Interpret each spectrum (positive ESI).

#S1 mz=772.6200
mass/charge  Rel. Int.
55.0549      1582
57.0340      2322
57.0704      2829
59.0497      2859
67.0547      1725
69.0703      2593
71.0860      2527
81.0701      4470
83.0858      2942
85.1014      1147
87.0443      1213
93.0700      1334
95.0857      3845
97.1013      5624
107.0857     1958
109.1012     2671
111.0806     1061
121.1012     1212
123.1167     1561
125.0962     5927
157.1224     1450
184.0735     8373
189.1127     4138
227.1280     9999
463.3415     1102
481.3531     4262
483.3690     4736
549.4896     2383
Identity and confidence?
[M+H]+ of PC O-36:2, C44H86NO7P (rule-based lipid annotation). It comes off at 7.1 min.
Annotated peaks: 55.0549: C4H7+; 57.0340: C3H5O+; 57.0704: C4H9+; 59.0497: C3H7O+; 67.0547: C5H7+; 69.0703: C5H9+; 71.0860: C5H11+; 81.0701: C6H9+; 83.0858: C6H11+; 85.1014: C6H13+; 87.0443: C4H7O2+; 93.0700: C7H9+; 95.0857: C7H11+; 97.1013: C7H13+; 107.0857: C8H11+; 109.1012: C8H13+; 111.0806: C7H11O+; 123.1167: C9H15+; 157.1224: C9H17O2+; 184.0735: C5H15NO4P+; 189.1127: C9H17O4+; 227.1280: C12H19O4+; 549.4896: C35H65O4+

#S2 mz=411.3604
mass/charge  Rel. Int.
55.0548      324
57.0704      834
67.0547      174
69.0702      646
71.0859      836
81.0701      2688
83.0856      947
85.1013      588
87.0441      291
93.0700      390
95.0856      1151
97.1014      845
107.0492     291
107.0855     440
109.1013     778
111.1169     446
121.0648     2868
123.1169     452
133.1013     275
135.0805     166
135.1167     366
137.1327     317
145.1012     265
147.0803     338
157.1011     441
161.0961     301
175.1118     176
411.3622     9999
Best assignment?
Composition C29H47O+; not identified further. It comes off at 7.1 min.
Ranked candidates for C29H46O [M+H]+: stigmast-1,4-dien-3-one, CCC(CCC(C)C1CCC2C3CCC4=CC(=O)C=CC4(C)C3CCC12C)C(C)C 0.40; 5DFB5B8A-B23B-476A-A16D-E3081D5A7195, CCC(CCC(C)C1CCC2C3CCC4=CC=CC(=O)C4(C)C3CCC12C)C(C)C 0.04; something else 0.56
Annotated peaks: 55.0548: C4H7+; 57.0704: C4H9+; 67.0547: C5H7+; 69.0702: C5H9+; 71.0859: C5H11+; 81.0701: C6H9+; 83.0856: C6H11+; 85.1013: C6H13+; 93.0700: C7H9+; 95.0856: C7H11+; 97.1014: C7H13+; 107.0492: C7H7O+; 107.0855: C8H11+; 109.1013: C8H13+; 111.1169: C8H15+; 121.0648: C8H9O+; 123.1169: C9H15+; 135.0805: C9H11O+; 135.1167: C10H15+; 137.1327: C10H17+; 145.1012: C11H13+; 147.0803: C10H11O+; 157.1011: C12H13+; 161.0961: C11H13O+; 175.1118: C12H15O+; 411.3622: C29H47O+ (precursor)

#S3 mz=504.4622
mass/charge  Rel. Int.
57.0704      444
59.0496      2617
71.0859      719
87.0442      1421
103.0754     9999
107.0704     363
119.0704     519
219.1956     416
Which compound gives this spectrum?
Best formula C29H58O5 as [M+NH4]+; not identified further. It comes off at 7.2 min.
Annotated peaks: 57.0704: C4H9+; 59.0496: C3H7O+; 71.0859: C5H11+; 87.0442: C4H7O2+; 103.0754: C5H11O2+; 119.0704: C5H11O3+; 219.1956: C12H27O3+

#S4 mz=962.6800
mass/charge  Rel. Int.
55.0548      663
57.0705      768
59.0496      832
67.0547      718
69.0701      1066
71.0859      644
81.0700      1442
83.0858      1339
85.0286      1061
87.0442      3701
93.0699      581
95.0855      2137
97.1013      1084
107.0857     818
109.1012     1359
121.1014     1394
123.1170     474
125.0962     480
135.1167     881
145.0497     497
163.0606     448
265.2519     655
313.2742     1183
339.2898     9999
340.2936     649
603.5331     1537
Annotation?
Lipid: DGDG 18:1_18:1 (C51H92O15, [M+NH4]+). It comes off at 7.2 min.
Annotated peaks: 55.0548: C4H7+; 57.0705: C4H9+; 59.0496: C3H7O+; 67.0547: C5H7+; 69.0701: C5H9+; 71.0859: C5H11+; 81.0700: C6H9+; 83.0858: C6H11+; 85.0286: C4H5O2+; 87.0442: C4H7O2+; 93.0699: C7H9+; 95.0855: C7H11+; 97.1013: C7H13+; 107.0857: C8H11+; 109.1012: C8H13+; 123.1170: C9H15+; 135.1167: C10H15+; 145.0497: C6H9O4+; 163.0606: C6H11O5+; 265.2519: C18H33O+; 313.2742: C19H37O3+; 339.2898: C21H39O3+; 603.5331: C39H71O4+

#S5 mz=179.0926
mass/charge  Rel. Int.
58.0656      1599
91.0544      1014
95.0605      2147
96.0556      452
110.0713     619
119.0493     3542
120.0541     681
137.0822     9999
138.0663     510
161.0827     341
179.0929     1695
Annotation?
Composition C8H11N4O+; not identified further. It comes off at 7.2 min.
Annotated peaks: 58.0656: C3H8N+; 95.0605: C5H7N2+ (loss of C3H4N2O); 96.0556: C4H6N3+ (loss of C4H5NO); 110.0713: C5H8N3+ (loss of C3H3NO); 137.0822: C6H9N4+ (loss of C2H2O); 138.0663: C6H8N3O+ (loss of C2H3N); 179.0929: C8H11N4O+ (precursor)

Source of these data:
Sample origin: Homo sapiens
Instrument: Q Exactive
Extract: ethanol-water (9:1)
Method: C18 positive ESI, Q Exactive
Material: oral cavity
Clinical group: healthy
Dataset: Amerindians UrbanizationGradient
Tags: feces, urine, skin, urban
MassIVE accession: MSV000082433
